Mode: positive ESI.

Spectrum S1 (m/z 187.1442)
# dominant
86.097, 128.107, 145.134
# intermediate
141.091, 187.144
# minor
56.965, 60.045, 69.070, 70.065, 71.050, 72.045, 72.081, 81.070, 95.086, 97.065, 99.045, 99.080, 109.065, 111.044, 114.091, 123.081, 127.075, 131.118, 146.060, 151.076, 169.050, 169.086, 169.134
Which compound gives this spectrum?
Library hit: N-(5-acetamidopentyl)acetamide; C9H18N2O2; [M+H]+; CC(=O)NCCCCCNC(C)=O. Belongs to Organic acids and derivatives > Carboxylic acids and derivatives. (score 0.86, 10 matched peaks). Retention 37 s.
Peaks: 60.045 C2H6NO+; 69.070 C5H9+; 72.045 C3H6NO+; 72.081 C4H10N+; 86.097 C5H12N+; 114.091 C6H12NO+; 128.107 C7H14NO+; 131.118 C6H15N2O+; 145.134 C7H17N2O+; 169.134 C9H17N2O+; 187.144 precursor

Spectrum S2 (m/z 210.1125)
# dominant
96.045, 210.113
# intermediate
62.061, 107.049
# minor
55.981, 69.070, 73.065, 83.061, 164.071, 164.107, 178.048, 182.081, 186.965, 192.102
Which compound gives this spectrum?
Tentative composition C11H16NO3+. Retention 61 s.
Possible structures for C11H15NO3 [M+H]+ (probability): 6-(4-oxo-1-pyridinyl)hexanoic acid, O=C(O)CCCCCn1ccc(=O)cc1 0.11; 6-pyridin-3-yloxyhexanoic acid, O=C(O)CCCCCOc1cccnc1 0.05; something else 0.84
Peaks: 62.061 C2H8NO+; 69.070 C5H9+; 73.065 C4H9O+; 96.045 C5H6NO+; 107.049 C7H7O+; 164.107 C10H14NO+; 182.081 C9H12NO3+; 192.102 C11H14NO2+; 210.113 precursor

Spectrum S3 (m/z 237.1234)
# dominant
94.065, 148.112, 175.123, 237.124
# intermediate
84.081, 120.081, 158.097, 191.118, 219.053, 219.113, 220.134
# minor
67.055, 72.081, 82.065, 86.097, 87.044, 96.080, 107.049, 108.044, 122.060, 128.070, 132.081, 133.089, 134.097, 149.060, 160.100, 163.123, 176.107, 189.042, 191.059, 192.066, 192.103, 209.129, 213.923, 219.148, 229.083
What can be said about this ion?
Ion formula C12H17N2O3+; adduct and structure open. Retention 36 s.
Peaks: 72.081 C4H10N+; 82.065 C5H8N+; 84.081 C5H10N+; 87.044 C4H7O2+; 94.065 C6H8N+; 107.049 C7H7O+; 108.044 C6H6NO+; 120.081 C8H10N+; 128.070 C6H10NO2+; 148.112 C10H14N+; 158.097 C11H12N+; 163.123 C10H15N2+; 175.123 C11H15N2+; 176.107 C11H14NO+; 191.118 C11H15N2O+; 219.113 C12H15N2O2+; 237.124 precursor

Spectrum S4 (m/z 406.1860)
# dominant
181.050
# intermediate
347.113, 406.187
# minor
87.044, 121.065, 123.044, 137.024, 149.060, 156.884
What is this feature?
Tentative composition C21H28NO7+. Likely class: Benzene and substituted derivatives. Retention 136 s.
Peaks: 181.050 C9H9O4+; 347.113 C18H19O7+; 406.187 precursor

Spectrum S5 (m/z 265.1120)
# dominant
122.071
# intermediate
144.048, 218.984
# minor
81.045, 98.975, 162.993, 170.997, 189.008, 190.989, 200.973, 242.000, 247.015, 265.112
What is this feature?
Ion formula C12H17N4OS+; adduct and structure open. Likely class: Diazines. Retention 16 s.
Peaks: 122.071 C6H8N3+; 144.048 C6H10NOS+; 265.112 precursor

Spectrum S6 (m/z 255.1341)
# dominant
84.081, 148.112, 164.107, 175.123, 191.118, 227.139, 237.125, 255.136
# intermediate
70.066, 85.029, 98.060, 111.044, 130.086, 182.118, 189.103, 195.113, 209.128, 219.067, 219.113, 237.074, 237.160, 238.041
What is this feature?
Ion formula C12H19N2O4+; adduct and structure open. Likely class: Carboxylic acids and derivatives. Retention 35 s.
Possible structures for C12H18N2O4 [M+H]+ (probability): Furosine, NC(CCCCNCC(=O)c1ccco1)C(=O)O 0.06; pyrraline, NC(CCCCn1c(C=O)ccc1CO)C(=O)O 0.04; something else 0.90
Peaks: 70.066 C4H8N+; 84.081 C5H10N+; 85.029 C4H5O2+; 98.060 C5H8NO+; 111.044 C6H7O2+; 130.086 C6H12NO2+; 148.112 C10H14N+; 164.107 C10H14NO+; 175.123 C11H15N2+; 182.118 C10H16NO2+; 189.103 C11H13N2O+; 191.118 C11H15N2O+; 195.113 C10H15N2O2+; 209.128 C11H17N2O2+; 219.113 C12H15N2O2+; 227.139 C11H19N2O3+; 255.136 precursor

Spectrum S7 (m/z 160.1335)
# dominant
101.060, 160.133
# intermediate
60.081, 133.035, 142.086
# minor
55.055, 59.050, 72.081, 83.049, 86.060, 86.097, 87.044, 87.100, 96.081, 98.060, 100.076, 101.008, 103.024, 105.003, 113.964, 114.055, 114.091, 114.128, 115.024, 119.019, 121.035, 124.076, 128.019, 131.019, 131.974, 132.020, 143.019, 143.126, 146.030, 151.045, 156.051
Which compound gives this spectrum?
Ion formula C8H18NO2+; adduct and structure open. Retention 24 s.
Peaks: 55.055 C4H7+; 60.081 C3H10N+; 83.049 C5H7O+; 86.060 C4H8NO+; 86.097 C5H12N+; 98.060 C5H8NO+; 101.060 C5H9O2+; 114.091 C6H12NO+; 114.128 C7H16N+; 160.133 precursor

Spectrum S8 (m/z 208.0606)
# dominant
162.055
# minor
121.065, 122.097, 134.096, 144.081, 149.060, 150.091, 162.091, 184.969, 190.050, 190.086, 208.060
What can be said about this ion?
Ion C10H10NO4+, likely [M+H]+ of C10H9NO4; structure open. Retention 34 s.
Peaks: 162.055 C9H8NO2+; 190.050 C10H8NO3+; 208.060 precursor

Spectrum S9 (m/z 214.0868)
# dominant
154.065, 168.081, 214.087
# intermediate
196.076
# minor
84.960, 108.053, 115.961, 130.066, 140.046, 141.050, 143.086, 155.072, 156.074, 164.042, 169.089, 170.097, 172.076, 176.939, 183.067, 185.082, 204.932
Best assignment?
Ion formula C13H12NO2+; adduct and structure open. Retention 99 s.
Peaks: 154.065 C11H8N+; 168.081 C12H10N+; 170.097 C12H12N+; 172.076 C11H10NO+; 196.076 C13H10NO+; 214.087 precursor

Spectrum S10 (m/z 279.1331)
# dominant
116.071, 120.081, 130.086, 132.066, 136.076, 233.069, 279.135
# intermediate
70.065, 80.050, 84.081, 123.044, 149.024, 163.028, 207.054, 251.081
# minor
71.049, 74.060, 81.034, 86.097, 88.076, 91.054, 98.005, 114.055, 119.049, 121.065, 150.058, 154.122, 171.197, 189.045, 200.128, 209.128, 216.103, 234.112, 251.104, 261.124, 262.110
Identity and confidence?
Ion C14H19N2O4+, likely [M+H]+ of C14H18N2O4; structure open. Likely class: Carboxylic acids and derivatives. Retention 33 s.
Possible structures for C14H18N2O4 [M+H]+ (probability): NC(Cc1ccccc1)C(=O)N1CC(O)CC1C(=O)O 0.39; something else 0.61
Peaks: 70.065 C4H8N+; 71.049 C4H7O+; 74.060 C3H8NO+; 80.050 C5H6N+; 81.034 C5H5O+; 84.081 C5H10N+; 86.097 C5H12N+; 88.076 C4H10NO+; 91.054 C7H7+; 114.055 C5H8NO2+; 116.071 C5H10NO2+; 119.049 C8H7O+; 120.081 C8H10N+; 121.065 C8H9O+; 123.044 C7H7O2+; 130.086 C6H12NO2+; 132.066 C5H10NO3+; 136.076 C8H10NO+; 149.024 C8H5O3+; 154.122 C9H16NO+; 209.128 C11H17N2O2+; 233.069 C12H11NO4+•; 234.112 C13H16NO3+; 261.124 C14H17N2O3+; 279.135 precursor

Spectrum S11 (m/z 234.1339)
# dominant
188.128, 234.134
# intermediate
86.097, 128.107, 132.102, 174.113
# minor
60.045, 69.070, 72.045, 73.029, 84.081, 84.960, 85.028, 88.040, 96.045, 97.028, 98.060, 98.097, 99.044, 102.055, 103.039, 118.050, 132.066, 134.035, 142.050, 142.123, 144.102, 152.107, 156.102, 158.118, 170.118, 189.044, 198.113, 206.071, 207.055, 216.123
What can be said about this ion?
Ion C10H20NO5+, likely [M+H]+ of C10H19NO5; structure open. Likely class: Carboxylic acids and derivatives. Retention 24 s.
Possible structures for C10H19NO5 [M+H]+ (probability): CC(C)CC(NCC(O)CC(=O)O)C(=O)O (in silico) 0.16; CC(C)CC(NCCC(O)C(=O)O)C(=O)O 0.11; something else 0.73
Peaks: 86.097 C5H12N+; 88.040 C3H6NO2+; 96.045 C5H6NO+; 103.039 C4H7O3+; 128.107 C7H14NO+; 132.102 C6H14NO2+; 152.107 C9H14NO+; 170.118 C9H16NO2+; 174.113 C8H16NO3+; 188.128 C9H18NO3+; 198.113 C10H16NO3+; 216.123 C10H18NO4+; 234.134 precursor

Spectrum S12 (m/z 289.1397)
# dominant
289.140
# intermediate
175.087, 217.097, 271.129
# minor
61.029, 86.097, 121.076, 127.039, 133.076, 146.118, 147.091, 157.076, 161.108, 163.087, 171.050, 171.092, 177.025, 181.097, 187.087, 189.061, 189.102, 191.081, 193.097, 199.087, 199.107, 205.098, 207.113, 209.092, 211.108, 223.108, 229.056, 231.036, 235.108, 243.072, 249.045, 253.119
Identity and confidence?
Ion C12H21N2O6+, likely [M+H]+ of C12H20N2O6; structure open. Likely class: Diazines. Retention 23 s.
Possible structures for C12H20N2O6 [M+H]+ (probability): 4-[6-(2,3,4-trihydroxybutyl)pyrazin-2-yl]butane-1,2,3-triol, OCC(O)C(O)Cc1cncc(CC(O)C(O)CO)n1 0.09; 4-[5-(2,3,4-trihydroxybutyl)pyrazin-2-yl]butane-1,2,3-triol, OCC(O)C(O)Cc1cnc(CC(O)C(O)CO)cn1 (in silico) 0.08; 1-[5-(3,4-dihydroxybutyl)pyrazin-2-yl]butane-1,2,3,4-tetrol, OCC(O)CCc1cnc(C(O)C(O)C(O)CO)cn1 0.04; something else 0.79
Peaks: 61.029 C2H5O2+; 86.097 C5H12N+; 121.076 C7H9N2+; 127.039 C6H7O3+; 133.076 C8H9N2+; 146.118 C7H16NO2+; 147.091 C9H11N2+; 157.076 C10H9N2+; 161.108 C10H13N2+; 163.087 C9H11N2O+; 171.092 C11H11N2+; 175.087 C10H11N2O+; 181.097 C9H13N2O2+; 187.087 C11H11N2O+; 189.102 C11H13N2O+; 191.081 C10H11N2O2+; 193.097 C10H13N2O2+; 199.087 C12H11N2O+; 199.107 C9H15N2O3+; 205.098 C11H13N2O2+; 207.113 C11H15N2O2+; 209.092 C10H13N2O3+; 211.108 C10H15N2O3+; 217.097 C12H13N2O2+; 223.108 C11H15N2O3+; 235.108 C12H15N2O3+; 253.119 C12H17N2O4+; 271.129 C12H19N2O5+; 289.140 precursor

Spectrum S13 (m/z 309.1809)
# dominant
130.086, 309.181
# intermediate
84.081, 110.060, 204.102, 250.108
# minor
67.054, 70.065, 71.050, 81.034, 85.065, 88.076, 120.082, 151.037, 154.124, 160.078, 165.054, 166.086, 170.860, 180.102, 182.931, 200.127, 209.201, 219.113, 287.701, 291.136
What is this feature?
Ion formula C16H25N2O4+; adduct and structure open. Retention 32 s.
Peaks: 67.054 C5H7+; 70.065 C4H8N+; 71.050 C4H7O+; 81.034 C5H5O+; 84.081 C5H10N+; 85.065 C5H9O+; 88.076 C4H10NO+; 110.060 C6H8NO+; 120.082 C8H10N+; 130.086 C6H12NO2+; 165.054 C9H9O3+; 166.086 C9H12NO2+; 180.102 C10H14NO2+; 204.102 C12H14NO2+; 209.201 C13H25N2+; 219.113 C12H15N2O2+; 250.108 C13H16NO4+; 309.181 precursor

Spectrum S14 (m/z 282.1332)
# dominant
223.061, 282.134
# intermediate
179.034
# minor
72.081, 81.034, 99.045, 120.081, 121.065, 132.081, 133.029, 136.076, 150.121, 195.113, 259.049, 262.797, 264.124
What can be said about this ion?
Tentative composition C14H20NO5+. Retention 33 s.
Peaks: 179.034 C9H7O4+; 223.061 C11H11O5+; 264.124 C14H18NO4+; 282.134 precursor

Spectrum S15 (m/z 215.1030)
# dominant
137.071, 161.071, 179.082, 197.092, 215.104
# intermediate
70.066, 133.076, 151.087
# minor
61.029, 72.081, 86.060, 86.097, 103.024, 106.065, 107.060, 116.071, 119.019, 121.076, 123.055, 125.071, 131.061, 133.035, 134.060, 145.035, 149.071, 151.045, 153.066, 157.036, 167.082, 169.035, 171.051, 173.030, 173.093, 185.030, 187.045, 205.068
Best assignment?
Ion C9H15N2O4+, likely [M+H]+ of C9H14N2O4; structure open. Retention 23 s.
Peaks: 61.029 C2H5O2+; 70.066 C4H8N+; 72.081 C4H10N+; 106.065 C7H8N+; 107.060 C6H7N2+; 116.071 C5H10NO2+; 125.071 C6H9N2O+; 133.076 C8H9N2+; 134.060 C8H8NO+; 137.071 C7H9N2O+; 149.071 C8H9N2O+; 151.087 C8H11N2O+; 153.066 C7H9N2O2+; 161.071 C9H9N2O+; 167.082 C8H11N2O2+; 173.093 C7H13N2O3+; 179.082 C9H11N2O2+; 197.092 C9H13N2O3+; 215.104 precursor

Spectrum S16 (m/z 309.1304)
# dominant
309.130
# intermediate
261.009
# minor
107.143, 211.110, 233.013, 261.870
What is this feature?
Unassigned. Retention 81 s.

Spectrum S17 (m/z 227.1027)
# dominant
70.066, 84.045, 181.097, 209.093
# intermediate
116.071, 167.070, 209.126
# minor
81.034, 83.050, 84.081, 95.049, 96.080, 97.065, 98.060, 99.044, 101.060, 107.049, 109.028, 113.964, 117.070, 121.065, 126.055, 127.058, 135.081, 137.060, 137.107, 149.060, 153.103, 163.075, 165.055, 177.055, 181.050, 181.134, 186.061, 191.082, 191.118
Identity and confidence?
[M+H]+ of C10H14N2O4. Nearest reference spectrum PyroGlu-Pro, O=C1CCC(C(=O)N2CCCC2C(=O)O)N1; the fit is partial, so an isomer is as likely. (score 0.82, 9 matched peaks). Retention 30 s.
Peaks: 70.066 C4H8N+; 84.045 C4H6NO+; 84.081 C5H10N+; 96.080 C6H10N+; 98.060 C5H8NO+; 116.071 C5H10NO2+; 153.103 C8H13N2O+; 181.097 C9H13N2O2+; 209.093 C10H13N2O3+

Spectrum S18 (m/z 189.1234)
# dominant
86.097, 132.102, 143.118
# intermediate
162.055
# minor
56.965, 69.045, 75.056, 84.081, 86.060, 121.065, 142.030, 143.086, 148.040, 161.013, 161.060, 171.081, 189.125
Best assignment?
Ion C8H17N2O3+, likely [M+H]+ of C8H16N2O3; structure open. Likely class: Carboxylic acids and derivatives. Retention 34 s.
Possible structures for C8H16N2O3 [M+H]+ (probability): Gly-Leu, CC(C)CC(NC(=O)CN)C(=O)O 0.30; Gly-Ile, CCC(C)C(NC(=O)CN)C(=O)O 0.05; something else 0.65
Peaks: 75.056 C2H7N2O+; 86.060 C4H8NO+; 86.097 C5H12N+; 132.102 C6H14NO2+; 143.118 C7H15N2O+; 189.125 precursor

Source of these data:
Sample origin: Homo sapiens
Mass spectrometer: Q Exactive
Preparation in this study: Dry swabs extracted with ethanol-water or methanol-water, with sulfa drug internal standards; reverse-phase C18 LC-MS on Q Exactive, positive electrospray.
Time: day 34
Extract: ethanol-water (9:1)
Clinical group: Staphylococcus aureus device infection
Material: feces swab
Method: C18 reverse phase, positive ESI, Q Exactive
Treatment: bacteriophage therapy with antibiotics
Title: Bacteriophage
